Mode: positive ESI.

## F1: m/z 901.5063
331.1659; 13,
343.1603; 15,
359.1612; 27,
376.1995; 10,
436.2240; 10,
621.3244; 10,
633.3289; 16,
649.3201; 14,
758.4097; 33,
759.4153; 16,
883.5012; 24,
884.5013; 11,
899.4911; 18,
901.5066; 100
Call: No confident match or formula. Eluted at 178 s.

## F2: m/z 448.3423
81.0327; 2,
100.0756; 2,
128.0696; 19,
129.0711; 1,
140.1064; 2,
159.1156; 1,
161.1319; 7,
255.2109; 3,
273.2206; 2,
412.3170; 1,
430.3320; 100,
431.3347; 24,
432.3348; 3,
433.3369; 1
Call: The ion is C27H46NO4+. Class: Steroids and steroid derivatives. Eluted at 173 s.
Peaks:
  128.0696: C6H10NO2+
  161.1319: C12H17+
  430.3320: C27H44NO3+ (loss of H2O)

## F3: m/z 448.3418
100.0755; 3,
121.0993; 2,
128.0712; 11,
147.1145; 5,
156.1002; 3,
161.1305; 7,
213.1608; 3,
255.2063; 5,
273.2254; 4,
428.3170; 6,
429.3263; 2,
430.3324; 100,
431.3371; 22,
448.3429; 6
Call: The ion is C27H46NO4+. Eluted at 171 s.
Peaks:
  128.0712: C6H10NO2+
  430.3324: C27H44NO3+ (loss of H2O)
  448.3429: precursor
